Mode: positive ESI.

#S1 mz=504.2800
peaks = [(61.0401, 8), (67.0545, 7, "C5H7+"), (81.0700, 12, "C6H9+"), (91.0542, 7, "C7H7+"), (93.0699, 10, "C7H9+"), (95.0855, 20, "C7H11+"), (97.1013, 10, "C7H13+"), (105.0702, 8, "C8H9+"), (107.0855, 10, "C8H11+"), (109.1010, 9, "C8H13+"), (114.0661, 26), (119.0856, 8, "C9H11+"), (121.1010, 12, "C9H13+"), (131.0854, 11, "C10H11+"), (133.1010, 18, "C10H13+"), (141.0182, 8, "C6H5O4+"), (145.1012, 14, "C11H13+"), (147.1169, 12, "C11H15+"), (149.0959, 11, "C10H13O+"), (159.1166, 8, "C12H15+"), (161.0960, 13, "C11H13O+"), (173.1323, 14, "C13H17+"), (179.1069, 7, "C11H15O2+"), (239.1794, 17, "C18H23+"), (257.1899, 24, "C18H25O+"), (275.1999, 100, "C18H27O2+"), (276.2022, 10), (293.2102, 41, "C18H29O3+")]
-> C24H42NO10+; most likely C24H38O10 as [M+NH4]+. No structure assigned. Confidence 0.98. RT = 238 s

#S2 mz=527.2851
peaks = [(81.0700, 6, "C6H9+"), (85.0285, 4), (93.0698, 5, "C7H9+"), (95.0127, 6, "C5H3O2+"), (95.0855, 7, "C7H11+"), (102.0913, 5), (107.0855, 7, "C8H11+"), (109.1011, 6, "C8H13+"), (121.1012, 6, "C9H13+"), (133.1011, 5, "C10H13+"), (135.1167, 8, "C10H15+"), (141.0182, 36, "C6H5O4+"), (145.1010, 4, "C11H13+"), (147.1169, 7, "C11H15+"), (149.1325, 16, "C11H17+"), (159.1168, 6, "C12H15+"), (173.1323, 4), (251.1626, 6), (253.1947, 5, "C19H25+"), (255.2110, 8, "C19H27+"), (273.2208, 5, "C19H29O+"), (279.2089, 9), (297.2202, 17, "C21H29O+"), (315.2315, 27, "C21H31O2+"), (333.2420, 100, "C21H33O3+"), (334.2451, 10), (350.2333, 5), (351.2534, 30, "C21H35O4+")]
-> C27H43O10+; most likely C27H42O10 as [M+H]+. No structure assigned. Likely class: Steroids and steroid derivatives. Confidence 0.95. RT = 239 s.
Ranked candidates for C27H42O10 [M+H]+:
  CC12CC(=O)C3C(CCC4CC(OC5OC(C(=O)O)C(O)C(O)C5O)CCC43C)C1CCC2C(O)CO 0.08
  CC12CCC(O)CC1CCC1C2CCC2(C)C1CCC2(O)C(=O)COC1OC(C(=O)O)C(O)C(O)C1O 0.04
  none of these 0.88

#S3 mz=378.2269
peaks = [(81.0700, 9, "C6H9+"), (93.0699, 7, "C7H9+"), (95.0855, 20, "C7H11+"), (97.1012, 7, "C7H13+"), (107.0855, 10, "C8H11+"), (109.1012, 13, "C8H13+"), (119.0855, 10, "C9H11+"), (121.1012, 7, "C9H13+"), (123.1168, 8, "C9H15+"), (131.0884, 6), (133.1010, 7, "C10H13+"), (135.0804, 18, "C9H11O+"), (137.0961, 17, "C9H13O+"), (151.1117, 14, "C10H15O+"), (152.1070, 7, "C9H14NO+"), (156.0656, 8, "C7H10NO3+"), (159.1167, 6, "C12H15+"), (165.0911, 100, "C10H13O2+"), (175.1117, 11, "C12H15O+"), (179.1064, 7, "C11H15O2+"), (198.1127, 6, "C10H16NO3+"), (205.1225, 19, "C13H17O2+"), (273.1846, 8, "C18H25O2+"), (285.1841, 9, "C19H25O2+"), (303.1952, 23, "C19H27O3+"), (348.2176, 6, "C20H30NO4+"), (360.2183, 7, "C21H30NO4+"), (378.2292, 30, "C21H32NO5+ precursor")]
-> The ion is C21H32NO5+. Likely class: Carboxylic acids and derivatives. Confidence 0.97. RT = 240 s

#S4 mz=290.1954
peaks = [(61.0401, 8), (81.0700, 12, "C6H9+"), (93.0699, 6, "C7H9+"), (95.0855, 7, "C7H11+"), (105.0700, 4, "C8H9+"), (109.1012, 8, "C8H13+"), (111.0805, 12, "C7H11O+"), (121.1012, 4, "C9H13+"), (127.0752, 7, "C7H11O2+"), (139.0753, 7, "C8H11O2+"), (147.1169, 13, "C11H15+"), (149.1327, 5, "C11H17+"), (159.1170, 7, "C12H15+"), (165.1275, 6, "C11H17O+"), (167.1430, 45, "C11H19O+"), (173.1328, 7, "C13H17+"), (177.1277, 5, "C12H17O+"), (191.1431, 15, "C13H19O+"), (201.0546, 23), (201.1273, 8, "C14H17O+"), (209.1535, 12, "C13H21O2+"), (219.1381, 28, "C14H19O2+"), (227.1640, 15, "C13H23O3+"), (229.1434, 30, "C12H21O4+"), (230.1465, 8), (237.1485, 58, "C14H21O3+"), (255.1588, 100, "C14H23O4+"), (256.1621, 8)]
-> C14H28NO5+; most likely C14H24O5 as [M+NH4]+. No structure assigned. Confidence 0.99. RT = 240 s

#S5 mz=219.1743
peaks = [(57.0704, 6, "C4H9+"), (61.0400, 4), (81.0699, 5, "C6H9+"), (91.0540, 4, "C7H7+"), (93.0700, 6, "C7H9+"), (95.0855, 7, "C7H11+"), (105.0699, 4, "C8H9+"), (107.0491, 4, "C7H7O+"), (107.0854, 4, "C8H11+"), (117.0697, 4, "C9H9+"), (119.0855, 5, "C9H11+"), (121.0648, 9, "C8H9O+"), (121.1009, 5, "C9H13+"), (123.0804, 7, "C8H11O+"), (131.0856, 7, "C10H11+"), (133.1011, 4, "C10H13+"), (135.0803, 4, "C9H11O+"), (145.1012, 8, "C11H13+"), (149.0963, 4, "C10H13O+"), (159.1167, 15, "C12H15+"), (161.1323, 4, "C12H17+"), (173.1325, 10, "C13H17+"), (177.9666, 5), (183.1168, 5), (191.1434, 5, "C13H19O+"), (201.1277, 11), (203.1431, 17, "C14H19O+"), (219.1744, 100, "C15H23O+ precursor")]
-> The ion is C15H23O+. Confidence 1.00. RT = 241 s

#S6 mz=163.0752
peaks = [(55.0183, 7, "C3H3O+"), (65.0388, 3, "C5H5+"), (67.0545, 5, "C5H7+"), (69.0339, 2, "C4H5O+"), (71.0495, 2, "C4H7O+"), (79.0544, 19, "C6H7+"), (83.0128, 12, "C4H3O2+"), (84.9598, 3), (91.0542, 7, "C7H7+"), (93.0699, 7, "C7H9+"), (95.0491, 2, "C6H7O+"), (97.0283, 2, "C5H5O2+"), (98.0237, 5), (105.0335, 3, "C7H5O+"), (105.0698, 4, "C8H9+"), (107.0491, 14, "C7H7O+"), (107.0855, 11, "C8H11+"), (109.0284, 4, "C6H5O2+"), (115.0542, 5, "C9H7+"), (117.0698, 12, "C9H9+"), (119.0489, 3, "C8H7O+"), (134.0361, 7, "C8H6O2+•"), (135.0076, 2), (135.0803, 11, "C9H11O+"), (139.0296, 2), (141.0250, 5), (145.0646, 2, "C10H9O+"), (163.0753, 100, "C10H11O2+ precursor")]
-> The ion is C10H11O2+. Confidence 1.00. RT = 243 s

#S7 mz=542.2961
peaks = [(61.0401, 4), (81.0700, 3), (85.0285, 5, "C4H5O2+"), (95.0855, 3), (101.0596, 4, "C5H9O2+"), (109.1011, 2), (113.0232, 3), (131.0341, 3), (135.1163, 2), (141.0182, 5, "C6H5O4+"), (147.0440, 9, "C9H7O2+"), (149.1324, 2), (157.1007, 2), (159.0289, 3), (159.1163, 2), (185.1330, 2), (213.1276, 3), (249.1472, 4), (253.1951, 5, "C19H25+"), (269.1888, 2), (271.2048, 6, "C19H27O+"), (277.1947, 4, "C21H25+"), (287.1997, 3), (295.2047, 7, "C21H27O+"), (313.2152, 13, "C21H29O2+"), (331.2264, 100, "C21H31O3+"), (332.2301, 10), (349.2375, 17, "C21H33O4+")]
-> C27H44NO10+; most likely C27H40O10 as [M+NH4]+. No structure assigned. Confidence 0.94. RT = 243 s.
Ranked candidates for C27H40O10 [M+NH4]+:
  CC12CC(=O)C3C(CCC4CC(O)CCC43C)C1CCC2C(=O)COC1OC(C(=O)O)C(O)C(O)C1O 0.07
  CC12CC(=O)C3C(CCC4CC(OC5OC(C(=O)O)C(O)C(O)C5O)CCC43C)C1CCC2C(=O)CO 0.06
  none of these 0.87

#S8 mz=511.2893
peaks = [(81.0699, 15, "C6H9+"), (95.0855, 16, "C7H11+"), (107.0854, 13, "C8H11+"), (121.1012, 11, "C9H13+"), (133.1011, 24, "C10H13+"), (135.1168, 19, "C10H15+"), (141.0183, 24, "C6H5O4+"), (145.1008, 12, "C11H13+"), (147.1166, 16, "C11H15+"), (151.1116, 10, "C10H15O+"), (159.1169, 10, "C12H15+"), (161.1324, 14, "C12H17+"), (171.1167, 9, "C13H15+"), (173.1320, 15, "C13H17+"), (185.1324, 10, "C14H17+"), (187.1485, 10, "C14H19+"), (191.1425, 9, "C13H19O+"), (199.1481, 9, "C15H19+"), (255.2102, 18, "C19H27+"), (281.2260, 84, "C21H29+"), (282.2298, 10), (299.2363, 100, "C21H31O+"), (300.2402, 10), (317.2091, 12), (317.2476, 44, "C21H33O2+"), (335.1828, 8), (335.2191, 76), (335.2586, 15, "C21H35O3+")]
-> C27H43O9+; most likely C27H42O9 as [M+H]+. No structure assigned. Likely class: Steroids and steroid derivatives. Confidence 0.96. RT = 243 s

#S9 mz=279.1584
peaks = [(67.0546, 13, "C5H7+"), (81.0700, 25, "C6H9+"), (91.0541, 13, "C7H7+"), (93.0698, 16, "C7H9+"), (95.0856, 19, "C7H11+"), (97.0648, 12, "C6H9O+"), (105.0697, 14, "C8H9+"), (107.0853, 14, "C8H11+"), (117.0699, 11, "C9H9+"), (119.0855, 21, "C9H11+"), (121.1012, 14, "C9H13+"), (131.0855, 19, "C10H11+"), (133.1013, 11, "C10H13+"), (135.0805, 12, "C9H11O+"), (145.1010, 12, "C11H13+"), (149.0960, 11, "C10H13O+"), (159.1172, 12, "C12H15+"), (161.1326, 12, "C12H17+"), (163.0753, 30, "C10H11O2+"), (173.1323, 10, "C13H17+"), (197.1324, 23, "C15H17+"), (201.1270, 13, "C14H17O+"), (215.1432, 39, "C15H19O+"), (225.1277, 19, "C16H17O+"), (233.1530, 15, "C15H21O2+"), (243.1379, 39, "C16H19O2+"), (261.1481, 100, "C16H21O3+"), (279.1578, 37, "C16H23O4+ precursor")]
-> The ion is C16H23O4+. Confidence 1.00. RT = 244 s

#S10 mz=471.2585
peaks = [(61.0401, 34), (67.0546, 50, "C5H7+"), (69.0701, 35, "C5H9+"), (71.0493, 24, "C4H7O+"), (79.0543, 25, "C6H7+"), (81.0700, 78, "C6H9+"), (93.0700, 64, "C7H9+"), (95.0855, 70, "C7H11+"), (97.1012, 35, "C7H13+"), (105.0699, 27, "C8H9+"), (107.0856, 70, "C8H11+"), (109.1013, 71, "C8H13+"), (119.0854, 30, "C9H11+"), (121.1012, 67, "C9H13+"), (123.1168, 28, "C9H15+"), (125.0962, 31, "C8H13O+"), (133.1010, 37, "C10H13+"), (135.1168, 58, "C10H15+"), (139.1117, 73, "C9H15O+"), (141.0183, 27, "C6H5O4+"), (145.1010, 23, "C11H13+"), (147.1167, 46, "C11H15+"), (149.0962, 30, "C10H13O+"), (167.1067, 26, "C10H15O2+"), (185.1172, 100, "C10H17O3+"), (189.1637, 30, "C14H21+"), (277.2158, 88, "C18H29O2+"), (295.2260, 24, "C18H31O3+")]
-> The ion is C24H39O9+. Confidence 0.91. RT = 245 s

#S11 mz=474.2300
peaks = [(61.0400, 31), (81.0701, 34, "C6H9+"), (85.0285, 28, "C4H5O2+"), (93.0699, 20, "C7H9+"), (95.0854, 40, "C7H11+"), (105.0699, 16, "C8H9+"), (107.0855, 19, "C8H11+"), (109.1013, 22, "C8H13+"), (119.0857, 24, "C9H11+"), (121.0646, 19, "C8H9O+"), (121.1012, 22, "C9H13+"), (133.1014, 22, "C10H13+"), (145.1008, 22, "C11H13+"), (147.1166, 16, "C11H15+"), (159.1171, 24, "C12H15+"), (161.1326, 46, "C12H17+"), (175.1483, 16, "C13H19+"), (185.1324, 63, "C14H17+"), (187.1120, 17, "C13H15O+"), (199.1481, 24, "C15H19+"), (203.1431, 43, "C14H19O+"), (203.1795, 16, "C15H23+"), (221.1542, 36, "C14H21O2+"), (227.1432, 18, "C16H19O+"), (237.1847, 34, "C15H25O2+"), (245.1536, 100, "C16H21O2+"), (261.1482, 19, "C16H21O3+"), (263.1647, 46, "C16H23O3+")]
-> C22H36NO10+; most likely C22H32O10 as [M+NH4]+. No structure assigned. Confidence 0.92. RT = 245 s

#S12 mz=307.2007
peaks = [(55.0547, 2), (83.0856, 5, "C6H11+"), (122.0964, 38, "C8H12N+"), (123.0997, 1), (126.0913, 7, "C7H12NO+"), (164.1070, 11, "C10H14NO+"), (180.1018, 1), (182.1175, 100, "C10H16NO2+"), (183.1209, 4), (247.1803, 18, "C15H23N2O+"), (248.1836, 1), (289.1906, 2), (307.2008, 8, "C17H27N2O3+ precursor")]
-> Best ion formula, uncertain: C17H27N2O3+. Confidence 0.51. RT = 246 s

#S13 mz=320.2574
peaks = [(67.0545, 5, "C5H7+"), (69.0700, 5, "C5H9+"), (70.0655, 7, "C4H8N+"), (81.0700, 24, "C6H9+"), (91.0543, 7, "C7H7+"), (93.0698, 9, "C7H9+"), (95.0855, 15, "C7H11+"), (105.0699, 9, "C8H9+"), (107.0858, 7, "C8H11+"), (109.1012, 12, "C8H13+"), (119.0853, 10, "C9H11+"), (121.1012, 6, "C9H13+"), (123.1167, 17, "C9H15+"), (129.0649, 7), (130.0498, 11), (133.1011, 8, "C10H13+"), (135.1168, 6, "C10H15+"), (143.0945, 12), (147.1165, 8, "C11H15+"), (149.0960, 12, "C10H13O+"), (165.0907, 5, "C10H13O2+"), (189.1638, 6, "C14H21+"), (194.1179, 12, "C11H16NO2+"), (202.1067, 9), (203.1062, 6), (285.1885, 9), (303.1974, 7), (320.2581, 100, "C20H34NO2+ precursor")]
-> The ion is C20H34NO2+. Confidence 0.95. RT = 248 s

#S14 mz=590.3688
peaks = [(81.0700, 7, "C6H9+"), (85.0286, 7, "C4H5O2+"), (93.0698, 5, "C7H9+"), (95.0855, 6, "C7H11+"), (96.0806, 4), (105.0697, 3), (107.0855, 5, "C8H11+"), (109.1011, 7, "C8H13+"), (119.0855, 5, "C9H11+"), (121.1010, 4, "C9H13+"), (127.1116, 4, "C8H15O+"), (131.0338, 3), (133.1013, 5, "C10H13+"), (135.1168, 7, "C10H15+"), (136.1119, 7, "C9H14N+"), (141.0182, 8, "C6H5O4+"), (147.1173, 3), (149.1328, 3), (159.1168, 3), (161.1319, 4, "C12H17+"), (163.1479, 4), (173.1323, 3), (175.1477, 6, "C13H19+"), (243.2107, 4), (396.3277, 5, "C27H42NO+"), (414.3368, 93, "C27H44NO2+"), (415.3398, 11), (590.3688, 100, "C33H52NO8+ precursor")]
-> C33H52NO8+; most likely C33H51NO8 as [M+H]+. No structure assigned. Likely class: Steroids and steroid derivatives. Confidence 0.91. RT = 248 s

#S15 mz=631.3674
peaks = [(81.0701, 19, "C6H9+"), (85.0285, 24, "C4H5O2+"), (93.0701, 12, "C7H9+"), (95.0856, 12, "C7H11+"), (119.0857, 5, "C9H11+"), (133.1008, 6, "C10H13+"), (135.1172, 5, "C10H15+"), (141.0182, 5, "C6H5O4+"), (145.0862, 27, "C7H13O3+"), (145.1007, 17, "C11H13+"), (157.1015, 4, "C12H13+"), (159.1169, 17, "C12H15+"), (161.1327, 11, "C12H17+"), (187.1478, 5, "C14H19+"), (199.1483, 5, "C15H19+"), (201.1634, 5, "C15H21+"), (241.1953, 5, "C18H25+"), (253.1941, 22, "C19H25+"), (281.2255, 14, "C21H29+"), (347.2716, 11), (365.2845, 13), (383.2963, 20), (395.3056, 5), (401.3051, 100, "C26H41O3+"), (402.3086, 14), (419.3143, 40, "C26H43O4+"), (438.3234, 7), (456.3334, 15)]
-> C32H55O12+; most likely C32H54O12 as [M+H]+. No structure assigned. Likely class: Steroids and steroid derivatives. Confidence 0.91. RT = 248 s

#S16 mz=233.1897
peaks = [(59.0495, 11, "C3H7O+"), (61.0402, 7), (81.0700, 9, "C6H9+"), (85.0647, 12, "C5H9O+"), (95.0855, 26, "C7H11+"), (99.0804, 7, "C6H11O+"), (105.0698, 7, "C8H9+"), (107.0856, 12, "C8H11+"), (109.1012, 19, "C8H13+"), (113.0961, 14, "C7H13O+"), (119.0855, 34, "C9H11+"), (121.1012, 10, "C9H13+"), (131.0856, 6, "C10H11+"), (133.1011, 13, "C10H13+"), (135.1168, 8, "C10H15+"), (145.1011, 9, "C11H13+"), (149.1327, 12, "C11H17+"), (159.1168, 23, "C12H15+"), (168.9455, 6), (173.1325, 32, "C13H17+"), (175.1480, 21, "C13H19+"), (177.1271, 8, "C12H17O+"), (189.1634, 14, "C14H21+"), (191.1429, 40, "C13H19O+"), (191.1786, 7, "C14H23+"), (205.1588, 8, "C14H21O+"), (215.1795, 30, "C16H23+"), (233.1899, 100, "C16H25O+ precursor")]
-> The ion is C16H25O+. Confidence 1.00. RT = 249 s

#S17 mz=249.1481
peaks = [(67.0545, 12, "C5H7+"), (69.0701, 16, "C5H9+"), (79.0544, 12, "C6H7+"), (81.0700, 33, "C6H9+"), (91.0541, 12, "C7H7+"), (93.0699, 100, "C7H9+"), (95.0855, 31, "C7H11+"), (105.0698, 18, "C8H9+"), (107.0855, 46, "C8H11+"), (109.0647, 15, "C7H9O+"), (109.1011, 18, "C8H13+"), (111.0804, 14, "C7H11O+"), (119.0854, 29, "C9H11+"), (121.0647, 48, "C8H9O+"), (121.1011, 70, "C9H13+"), (123.0803, 12, "C8H11O+"), (133.1011, 18, "C10H13+"), (135.0803, 17, "C9H11O+"), (135.1167, 34, "C10H15+"), (147.1167, 15, "C11H15+"), (153.1274, 26), (161.1323, 13, "C12H17+"), (163.1481, 21), (175.0754, 13), (175.1480, 22, "C13H19+"), (203.1431, 15, "C14H19O+"), (207.1014, 14), (231.1406, 33)]
-> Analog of 7alpha-Hydroxydehydrocostus lactone (C=C1CCC2(O)C(=C)C(=O)OC2C2C(=C)CCC12); mass difference +2.0157, +H2. Formula C15H20O3, [M+H]+. The link is tentative. RT = 250 s

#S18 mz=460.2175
peaks = [(81.0699, 21, "C6H9+"), (93.0698, 39, "C7H9+"), (95.0854, 18, "C7H11+"), (107.0855, 27, "C8H11+"), (109.0648, 34, "C7H9O+"), (119.0855, 22, "C9H11+"), (121.0647, 66, "C8H9O+"), (121.1011, 49, "C9H13+"), (123.0804, 20, "C8H11O+"), (135.0803, 21, "C9H11O+"), (135.1167, 14, "C10H15+"), (147.1169, 19, "C11H15+"), (149.0600, 14, "C9H9O2+"), (149.0961, 19, "C10H13O+"), (161.1325, 16, "C12H17+"), (163.1481, 62, "C12H19+"), (175.0753, 31, "C11H11O2+"), (175.1480, 47, "C13H19+"), (203.1428, 34, "C14H19O+"), (207.1014, 34, "C12H15O3+"), (213.1270, 30, "C15H17O+"), (231.1378, 89, "C15H19O2+"), (249.1119, 28, "C14H17O4+"), (249.1484, 88, "C15H21O3+"), (267.1234, 16, "C14H19O5+"), (267.1585, 100, "C15H23O4+"), (283.1874, 78), (284.1912, 19)]
-> C21H34NO10+; most likely C21H30O10 as [M+NH4]+. No structure assigned. Confidence 0.99. RT = 250 s

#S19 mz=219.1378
peaks = [(67.0545, 13, "C5H7+"), (79.0542, 16, "C6H7+"), (81.0699, 35, "C6H9+"), (91.0541, 26, "C7H7+"), (93.0699, 23, "C7H9+"), (95.0855, 41, "C7H11+"), (99.0803, 27, "C6H11O+"), (105.0699, 16, "C8H9+"), (107.0491, 24, "C7H7O+"), (107.0854, 14, "C8H11+"), (109.0648, 18, "C7H9O+"), (117.0698, 21, "C9H9+"), (119.0853, 18, "C9H11+"), (121.0646, 36, "C8H9O+"), (123.0803, 21, "C8H11O+"), (131.0855, 24, "C10H11+"), (133.0650, 13, "C9H9O+"), (135.0802, 14, "C9H11O+"), (145.1010, 19, "C11H13+"), (155.0857, 12, "C12H11+"), (157.1013, 12, "C12H13+"), (159.1167, 41, "C12H15+"), (173.1325, 49, "C13H17+"), (177.9671, 15), (183.1167, 25, "C14H15+"), (191.1427, 12, "C13H19O+"), (201.1273, 68, "C14H17O+"), (219.1379, 100, "C14H19O2+ precursor")]
-> The ion is C14H19O2+. Possibly formed in the source. Confidence 1.00. RT = 250 s

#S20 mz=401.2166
peaks = [(55.0546, 11, "C4H7+"), (60.0812, 12), (67.0545, 24, "C5H7+"), (69.0701, 15, "C5H9+"), (81.0699, 65, "C6H9+"), (83.0856, 28, "C6H11+"), (85.0284, 38, "C4H5O2+"), (93.0698, 11, "C7H9+"), (95.0854, 81, "C7H11+"), (97.1011, 31, "C7H13+"), (107.0854, 19, "C8H11+"), (109.1011, 62, "C8H13+"), (119.0855, 23, "C9H11+"), (121.1011, 17, "C9H13+"), (123.1167, 46, "C9H15+"), (133.1011, 25, "C10H13+"), (135.1166, 9, "C10H15+"), (137.0960, 20, "C9H13O+"), (137.1322, 8, "C10H17+"), (147.1167, 12, "C11H15+"), (161.1323, 10, "C12H17+"), (179.1793, 43, "C13H23+"), (189.1636, 83, "C14H21+"), (197.1897, 14, "C13H25O+"), (207.1743, 100, "C14H23O+"), (208.1775, 8), (221.1537, 12, "C14H21O2+"), (225.1848, 27, "C14H25O2+")]
-> The ion is C20H33O8+. Confidence 0.91. RT = 252 s

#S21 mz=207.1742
peaks = [(55.0547, 13, "C4H7+"), (57.0703, 7, "C4H9+"), (67.0545, 18, "C5H7+"), (69.0702, 13, "C5H9+"), (79.0543, 8, "C6H7+"), (81.0700, 27, "C6H9+"), (83.0856, 15, "C6H11+"), (84.9597, 9), (91.0542, 11, "C7H7+"), (93.0698, 16, "C7H9+"), (95.0855, 41, "C7H11+"), (97.1011, 9, "C7H13+"), (105.0698, 16, "C8H9+"), (107.0855, 27, "C8H11+"), (109.1012, 27, "C8H13+"), (119.0855, 27, "C9H11+"), (121.1011, 20, "C9H13+"), (123.1168, 15, "C9H15+"), (125.0960, 7, "C8H13O+"), (133.1011, 38, "C10H13+"), (135.1167, 10, "C10H15+"), (137.0961, 17, "C9H13O+"), (147.1167, 24, "C11H15+"), (149.1324, 12, "C11H17+"), (161.1325, 13, "C12H17+"), (163.1479, 8, "C12H19+"), (189.1637, 86, "C14H21+"), (207.1743, 100, "C14H23O+ precursor")]
-> The ion is C14H23O+. Confidence 1.00. RT = 252 s

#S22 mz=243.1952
peaks = [(55.0547, 16, "C4H7+"), (67.0545, 31, "C5H7+"), (69.0701, 22, "C5H9+"), (71.0494, 17, "C4H7O+"), (81.0699, 84, "C6H9+"), (83.0856, 33, "C6H11+"), (95.0855, 100, "C7H11+"), (97.1012, 27, "C7H13+"), (105.0698, 18, "C8H9+"), (107.0854, 14, "C8H11+"), (109.1011, 54, "C8H13+"), (119.0854, 25, "C9H11+"), (121.1011, 16, "C9H13+"), (123.0802, 15, "C8H11O+"), (123.1167, 31, "C9H15+"), (133.1011, 29), (135.1166, 16), (137.1323, 18, "C10H17+"), (147.1168, 16, "C11H15+"), (161.1324, 58, "C12H17+"), (171.1168, 16), (179.1431, 20, "C12H19O+"), (179.1790, 15, "C13H23+"), (189.1274, 21), (189.1635, 38, "C14H21+"), (197.1898, 86, "C13H25O+"), (207.1380, 19), (207.1740, 23, "C14H23O+")]
-> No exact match. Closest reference: 8-hydroxy-8-(3-octyloxiran-2-yl)octanoic acid, CCCCCCCCC1OC1C(O)CCCCCCC(=O)O ([M+H-H2O]+ 297.2424), shifted by -54.0470 (-C4H6). Ion formula C14H27O3+. The formula is firmer than the structure. RT = 253 s

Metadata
Sample origin: Homo sapiens
Instrument: Q Exactive
Preparation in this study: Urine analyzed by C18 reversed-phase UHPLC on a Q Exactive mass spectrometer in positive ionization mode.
Material: urine
Method: C18 RP-UHPLC positive mode, Q Exactive
Clinical group: healthy
Data set: SEED Grants - - Urine
Tags: GNPS, Urine, SEED Grants, Metabolomics
MassIVE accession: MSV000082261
